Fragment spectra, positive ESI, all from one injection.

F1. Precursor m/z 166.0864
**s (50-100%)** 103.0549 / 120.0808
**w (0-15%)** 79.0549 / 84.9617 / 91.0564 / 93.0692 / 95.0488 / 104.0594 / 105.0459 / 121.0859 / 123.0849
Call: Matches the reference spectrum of Phenylalanine. Formula C9H11NO2, ion [M+H]+, structure C(c1ccccc1)C(N)C(=O)O. (Organic acids and derivatives > Carboxylic acids and derivatives). Eluted at 32 s.
Annotated peaks: 79.0549 C6H7+ (loss of C3H5NO2) | 91.0564 C7H7+ benzyl/tropylium | 93.0692 C7H9+ (loss of C2H3NO2) | 95.0488 C6H7O+ (loss of C3H5NO) | 103.0549 C8H7+ (loss of CH5NO2) | 120.0808 C8H10N+ phenylalanine immonium

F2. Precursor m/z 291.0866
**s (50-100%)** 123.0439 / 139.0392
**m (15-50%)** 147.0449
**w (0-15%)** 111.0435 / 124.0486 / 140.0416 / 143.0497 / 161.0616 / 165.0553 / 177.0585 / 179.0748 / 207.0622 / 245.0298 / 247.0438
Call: epicatechin, C15H14O6, [M+H]+, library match (level 2). SMILES c1cc(O)c(O)cc1C1Oc2cc(O)cc(O)c2CC1O Could also be 3`,4,4`,5,7-Pentahydroxyflavan (Oc1cc(O)c2c(c1)OC(c1ccc(O)c(O)c1)CC2O). Class: Phenylpropanoids and polyketides / Flavonoids. Eluted at 80 s.
Annotated peaks: 123.0439 C7H7O2+ (loss of C8H8O4) | 139.0392 C7H7O3+ (loss of C8H8O3) | 143.0497 C10H7O+ (loss of C5H8O5) | 147.0449 C9H7O2+ (loss of C6H8O4) | 161.0616 C10H9O2+ (loss of C5H6O4) | 165.0553 C9H9O3+ (loss of C6H6O3)

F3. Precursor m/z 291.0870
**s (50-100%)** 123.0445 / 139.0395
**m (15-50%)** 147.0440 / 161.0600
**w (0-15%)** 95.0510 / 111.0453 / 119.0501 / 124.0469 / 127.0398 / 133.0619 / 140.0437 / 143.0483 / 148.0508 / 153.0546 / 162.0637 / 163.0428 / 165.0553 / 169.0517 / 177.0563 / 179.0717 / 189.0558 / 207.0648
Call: epicatechin, C15H14O6, [M+H]+, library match (level 2). SMILES Oc1cc(O)c2c(c1)OC(c1ccc(O)c(O)c1)C(O)C2 The isomer 3`,4,4`,5,7-Pentahydroxyflavan (Oc1cc(O)c2c(c1)OC(c1ccc(O)c(O)c1)CC2O) fits about as well. Belongs to Flavonoids. Eluted at 95 s.
Annotated peaks: 111.0453 C6H7O2+ (loss of C9H8O4) | 119.0501 C8H7O+ (loss of C7H8O5) | 123.0445 C7H7O2+ (loss of C8H8O4) | 127.0398 C6H7O3+ (loss of C9H8O3) | 139.0395 C7H7O3+ (loss of C8H8O3) | 143.0483 C10H7O+ (loss of C5H8O5) | 147.0440 C9H7O2+ (loss of C6H8O4) | 153.0546 C8H9O3+ (loss of C7H6O3) | 161.0600 C10H9O2+ (loss of C5H6O4) | 165.0553 C9H9O3+ (loss of C6H6O3) | 177.0563 C10H9O3+ (loss of C5H6O3) | 179.0717 C10H11O3+ (loss of C5H4O3) | 189.0558 C11H9O3+ (loss of C4H6O3) | 207.0648 C11H11O4+ (loss of C4H4O2)

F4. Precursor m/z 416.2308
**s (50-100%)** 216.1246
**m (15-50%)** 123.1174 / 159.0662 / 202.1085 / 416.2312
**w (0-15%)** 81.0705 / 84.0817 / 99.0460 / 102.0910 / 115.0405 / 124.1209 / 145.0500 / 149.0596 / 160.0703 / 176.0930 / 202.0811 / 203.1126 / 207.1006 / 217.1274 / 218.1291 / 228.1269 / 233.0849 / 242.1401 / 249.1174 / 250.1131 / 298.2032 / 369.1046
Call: Ion C20H34NO8+, likely [M+H]+ of C20H33NO8; structure open. Eluted at 177 s.
Ranked candidates for C20H33NO8 [M+H]+: COC(=O)CCC(=O)OCCN1C(C)(C)CC(OC(=O)CCC(=O)O)CC1(C)C (in silico) (17%) | other (83%)
Annotated peaks: 81.0705 C6H9+ | 99.0460 C5H7O2+ | 102.0910 C5H12NO+ | 115.0405 C5H7O3+ | 123.1174 C9H15+ | 159.0662 C7H11O4+ | 176.0930 C7H14NO4+ | 202.1085 C9H16NO4+ | 216.1246 C10H18NO4+ | 242.1401 C12H20NO4+ (loss of C8H14O4) | 416.2312 C20H34NO8+ precursor

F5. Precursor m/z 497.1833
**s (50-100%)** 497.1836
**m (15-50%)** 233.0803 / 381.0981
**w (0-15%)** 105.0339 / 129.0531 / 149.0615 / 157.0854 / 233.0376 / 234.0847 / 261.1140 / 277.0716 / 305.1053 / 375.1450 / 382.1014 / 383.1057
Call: Ion C25H30NaO9+, likely [M+Na]+ of C25H30O9; structure open. Class: Benzene and substituted derivatives. Eluted at 341 s.
Annotated peaks: 381.0981 C19H18NaO7+ (loss of C6H12O2) | 497.1836 C25H30NaO9+ precursor

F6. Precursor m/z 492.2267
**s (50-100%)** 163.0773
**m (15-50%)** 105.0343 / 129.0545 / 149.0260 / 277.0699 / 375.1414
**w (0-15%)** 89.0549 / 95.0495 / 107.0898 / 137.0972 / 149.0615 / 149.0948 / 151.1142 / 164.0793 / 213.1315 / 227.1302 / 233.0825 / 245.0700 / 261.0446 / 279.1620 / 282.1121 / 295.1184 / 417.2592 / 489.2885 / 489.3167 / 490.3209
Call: Ion formula C25H34NO9+; adduct and structure open. Class: Benzene and substituted derivatives. This ion alone may not settle the call. Eluted at 346 s.
Annotated peaks: 95.0495 C6H7O+ | 105.0343 C7H5O+ | 129.0545 C6H9O3+ | 137.0972 C9H13O+ | 149.0615 C9H9O2+ | 149.0948 C10H13O+ | 163.0773 C10H11O2+ | 227.1302 C12H19O4+ | 233.0825 C13H13O4+ | 277.0699 C14H13O6+ | 279.1620 C16H23O4+ | 282.1121 C17H16NO3+ | 295.1184 C15H19O6+ (loss of C10H15NO3) | 375.1414 C20H23O7+ (loss of C5H11NO2)

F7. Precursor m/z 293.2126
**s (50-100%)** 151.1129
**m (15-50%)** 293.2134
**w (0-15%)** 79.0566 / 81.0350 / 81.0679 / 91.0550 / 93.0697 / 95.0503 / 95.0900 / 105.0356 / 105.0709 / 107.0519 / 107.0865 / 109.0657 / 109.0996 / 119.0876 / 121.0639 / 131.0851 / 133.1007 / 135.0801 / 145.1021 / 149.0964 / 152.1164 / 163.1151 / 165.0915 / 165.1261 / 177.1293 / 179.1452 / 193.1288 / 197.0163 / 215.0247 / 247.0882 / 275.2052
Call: Ion formula C18H29O3+; adduct and structure open. Eluted at 376 s.
Annotated peaks: 81.0350 C5H5O+ | 95.0503 C6H7O+ (loss of C12H22O2) | 105.0356 C7H5O+ (loss of C11H24O2) | 105.0709 C8H9+ (loss of C10H20O3) | 107.0865 C8H11+ (loss of C10H18O3) | 151.1129 C10H15O+ (loss of C8H14O2) | 165.1261 C11H17O+ (loss of C7H12O2) | 293.2134 C18H29O3+ precursor

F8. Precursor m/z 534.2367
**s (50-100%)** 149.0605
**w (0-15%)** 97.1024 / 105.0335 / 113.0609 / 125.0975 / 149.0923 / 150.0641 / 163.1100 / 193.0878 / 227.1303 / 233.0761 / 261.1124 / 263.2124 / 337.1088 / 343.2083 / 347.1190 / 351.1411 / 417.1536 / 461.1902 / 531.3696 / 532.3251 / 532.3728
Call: Ion C27H36NO10+, likely [M+NH4]+ of C27H32O10; structure open. Class: Benzene and substituted derivatives. Eluted at 389 s.
Ranked candidates for C27H32O10 [M+NH4]+: O=C(CCCC(=O)OCCOCCOC(=O)c1ccccc1)OCCOCCOC(=O)c1ccccc1 (in silico) (17%) | CC(CC(=O)OCCOCCOC(=O)c1ccccc1)C(=O)OCCOCCOC(=O)c1ccccc1 (in silico) (3%) | other (80%)
Annotated peaks: 105.0335 C7H5O+ | 113.0609 C6H9O2+ | 149.0605 C9H9O2+ | 193.0878 C11H13O3+

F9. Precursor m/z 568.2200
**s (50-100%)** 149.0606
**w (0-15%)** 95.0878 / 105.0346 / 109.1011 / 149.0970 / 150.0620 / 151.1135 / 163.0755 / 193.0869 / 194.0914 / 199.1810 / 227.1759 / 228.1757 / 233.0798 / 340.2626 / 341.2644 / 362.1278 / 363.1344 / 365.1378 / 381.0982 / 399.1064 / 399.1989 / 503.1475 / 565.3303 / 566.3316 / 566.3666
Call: Ion C30H34NO10+, likely [M+NH4]+ of C30H30O10; structure open. Eluted at 403 s.
Ranked candidates for C30H30O10 [M+NH4]+: O=C(OCCOCCOC(=O)c1ccccc1C(=O)OCCOCCOC(=O)c1ccccc1)c1ccccc1 (in silico) (19%) | other (81%)
Annotated peaks: 105.0346 C7H5O+ | 149.0606 C9H9O2+ | 163.0755 C10H11O2+ | 193.0869 C11H13O3+

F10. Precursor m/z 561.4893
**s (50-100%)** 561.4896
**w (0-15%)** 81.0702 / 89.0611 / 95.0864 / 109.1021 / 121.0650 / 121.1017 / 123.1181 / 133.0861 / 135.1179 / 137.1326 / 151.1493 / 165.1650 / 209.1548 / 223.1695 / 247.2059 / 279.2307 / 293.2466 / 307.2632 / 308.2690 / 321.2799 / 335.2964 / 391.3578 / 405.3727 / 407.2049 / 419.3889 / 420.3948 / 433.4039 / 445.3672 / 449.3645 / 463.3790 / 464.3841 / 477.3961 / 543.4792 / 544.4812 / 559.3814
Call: Ion formula C36H65O4+; adduct and structure open. Class: Fatty Acyls. Eluted at 412 s.
Annotated peaks: 81.0702 C6H9+ | 95.0864 C7H11+ | 109.1021 C8H13+ | 121.0650 C8H9O+ | 121.1017 C9H13+ | 123.1181 C9H15+ | 135.1179 C10H15+ | 137.1326 C10H17+ | 151.1493 C11H19+ | 165.1650 C12H21+ | 209.1548 C13H21O2+ | 223.1695 C14H23O2+ | 247.2059 C17H27O+ | 279.2307 C18H31O2+ | 293.2466 C19H33O2+ | 307.2632 C20H35O2+ | 321.2799 C21H37O2+ | 335.2964 C22H39O2+ | 391.3578 C26H47O2+ (loss of C10H18O2) | 405.3727 C27H49O2+ (loss of C9H16O2) | 419.3889 C28H51O2+ (loss of C8H14O2) | 433.4039 C29H53O2+ (loss of C7H12O2) | 445.3672 C29H49O3+ (loss of C7H16O) | 449.3645 C28H49O4+ (loss of C8H16) | 463.3790 C29H51O4+ (loss of C7H14) | 477.3961 C30H53O4+ (loss of C6H12) | 543.4792 C36H63O3+ (loss of H2O) | 561.4896 C36H65O4+ precursor

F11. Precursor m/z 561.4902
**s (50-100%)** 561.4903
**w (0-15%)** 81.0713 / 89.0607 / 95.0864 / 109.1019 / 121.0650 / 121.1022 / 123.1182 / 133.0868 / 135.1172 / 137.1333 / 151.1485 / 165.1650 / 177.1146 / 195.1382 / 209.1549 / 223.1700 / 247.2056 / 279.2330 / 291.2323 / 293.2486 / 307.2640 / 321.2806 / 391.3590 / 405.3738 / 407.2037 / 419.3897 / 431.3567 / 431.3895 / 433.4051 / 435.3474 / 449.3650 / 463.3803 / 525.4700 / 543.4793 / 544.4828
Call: Ion formula C36H65O4+; adduct and structure open. Class: Fatty Acyls. Eluted at 414 s.
Annotated peaks: 81.0713 C6H9+ | 95.0864 C7H11+ | 109.1019 C8H13+ | 121.0650 C8H9O+ | 121.1022 C9H13+ | 123.1182 C9H15+ | 135.1172 C10H15+ | 137.1333 C10H17+ | 151.1485 C11H19+ | 165.1650 C12H21+ | 195.1382 C12H19O2+ | 209.1549 C13H21O2+ | 223.1700 C14H23O2+ | 247.2056 C17H27O+ | 279.2330 C18H31O2+ | 291.2323 C19H31O2+ | 293.2486 C19H33O2+ | 307.2640 C20H35O2+ | 321.2806 C21H37O2+ | 391.3590 C26H47O2+ (loss of C10H18O2) | 405.3738 C27H49O2+ (loss of C9H16O2) | 419.3897 C28H51O2+ (loss of C8H14O2) | 431.3567 C28H47O3+ (loss of C8H18O) | 431.3895 C29H51O2+ (loss of C7H14O2) | 433.4051 C29H53O2+ (loss of C7H12O2) | 435.3474 C27H47O4+ (loss of C9H18) | 449.3650 C28H49O4+ (loss of C8H16) | 463.3803 C29H51O4+ (loss of C7H14) | 525.4700 C36H61O2+ (loss of 2 H2O) | 543.4793 C36H63O3+ (loss of H2O) | 561.4903 C36H65O4+ precursor

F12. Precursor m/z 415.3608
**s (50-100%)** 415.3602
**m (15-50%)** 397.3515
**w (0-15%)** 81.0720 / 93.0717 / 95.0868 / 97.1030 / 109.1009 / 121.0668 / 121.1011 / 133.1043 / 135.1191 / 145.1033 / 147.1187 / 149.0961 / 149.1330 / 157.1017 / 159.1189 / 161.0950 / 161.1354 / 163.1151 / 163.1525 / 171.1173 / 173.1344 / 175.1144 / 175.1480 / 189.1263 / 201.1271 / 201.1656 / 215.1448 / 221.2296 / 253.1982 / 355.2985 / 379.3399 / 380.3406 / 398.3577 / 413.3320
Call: Ion C28H47O2+, likely [M+H]+ of C28H46O2; structure open. Eluted at 551 s.
Ranked candidates for C28H46O2 [M+H]+: CC(C)C(C)CCC(C)C1CCC2C3C(C=O)=C4CC(O)CCC4(C)C3CCC12C (14%) | 7-Ketocampesterol, CC(C)C(C)CCC(C)C1CCC2C3C(=O)C=C4CC(O)CCC4(C)C3CCC12C (8%) | CC(CCCC(C)(C)C)C1CCC2C3C(=O)C=C4CC(O)CCC4(C)C3CCC12C (5%) | CCC(CCCC1CCC2C3C(=O)C=C4CC(O)CCC4(C)C3CCC12C)C(C)C (5%) | other (68%)
Annotated peaks: 81.0720 C6H9+ | 93.0717 C7H9+ | 95.0868 C7H11+ | 97.1030 C7H13+ | 109.1009 C8H13+ | 121.0668 C8H9O+ | 121.1011 C9H13+ | 135.1191 C10H15+ | 145.1033 C11H13+ | 147.1187 C11H15+ | 149.0961 C10H13O+ | 149.1330 C11H17+ | 157.1017 C12H13+ | 159.1189 C12H15+ | 161.0950 C11H13O+ | 171.1173 C13H15+ | 173.1344 C13H17+ | 175.1144 C12H15O+ | 175.1480 C13H19+ | 189.1263 C13H17O+ | 201.1271 C14H17O+ | 201.1656 C15H21+ | 215.1448 C15H19O+ | 221.2296 C16H29+ (loss of C12H18O2) | 355.2985 C25H39O+ (loss of C3H8O) | 379.3399 C28H43+ (loss of 2 H2O) | 397.3515 C28H45O+ (loss of H2O) | 415.3602 C28H47O2+ precursor

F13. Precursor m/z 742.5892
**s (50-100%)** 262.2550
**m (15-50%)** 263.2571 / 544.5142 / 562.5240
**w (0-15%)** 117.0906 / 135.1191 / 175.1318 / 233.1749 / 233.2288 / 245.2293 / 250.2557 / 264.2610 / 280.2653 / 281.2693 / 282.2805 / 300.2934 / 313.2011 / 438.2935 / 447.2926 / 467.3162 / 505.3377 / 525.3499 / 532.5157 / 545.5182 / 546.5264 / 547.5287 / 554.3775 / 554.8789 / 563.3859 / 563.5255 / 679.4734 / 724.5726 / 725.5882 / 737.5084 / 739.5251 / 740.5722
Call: Ion C42H80NO9+, likely [M+H]+ of C42H79NO9; structure open. Eluted at 600 s.
Annotated peaks: 233.2288 C17H29+ | 250.2557 C17H32N+ | 262.2550 C18H32N+ | 280.2653 C18H34NO+ | 300.2934 C18H38NO2+ | 532.5157 C35H66NO2+ | 544.5142 C36H66NO2+ (loss of C6H14O7) | 546.5264 C36H68NO2+ (loss of C6H12O7) | 562.5240 C36H68NO3+ (loss of C6H12O6) | 724.5726 C42H78NO8+ (loss of H2O)

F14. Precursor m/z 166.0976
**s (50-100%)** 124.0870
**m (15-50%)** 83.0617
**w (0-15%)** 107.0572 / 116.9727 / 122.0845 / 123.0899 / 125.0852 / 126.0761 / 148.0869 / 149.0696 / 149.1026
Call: Ion C8H12N3O+, likely [M+H]+ of C8H11N3O; structure open. Class: Organonitrogen compounds. Eluted at 729 s.
Ranked candidates for C8H11N3O [M+H]+: N-(4,6-dimethylpyrimidin-2-yl)acetamide, CC(=O)Nc1nc(C)cc(C)n1 (5%) | N-(2,5-dimethylpyrimidin-4-yl)acetamide, CC(=O)Nc1nc(C)ncc1C (in silico) (5%) | other (90%)
Annotated peaks: 83.0617 C4H7N2+ (loss of C4H5NO) | 124.0870 C6H10N3+ (loss of C2H2O) | 148.0869 C8H10N3+ (loss of H2O)

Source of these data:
Organism: Homo sapiens
Instrument: maXis
Study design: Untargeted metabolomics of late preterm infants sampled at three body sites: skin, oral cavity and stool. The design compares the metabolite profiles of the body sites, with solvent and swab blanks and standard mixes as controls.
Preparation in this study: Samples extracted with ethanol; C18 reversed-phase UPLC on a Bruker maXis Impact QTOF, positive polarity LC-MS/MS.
Method: C18 RP-UPLC maXis Impact positive mode
Clinical group: healthy late preterm infant
Material: oral cavity swab
Accession: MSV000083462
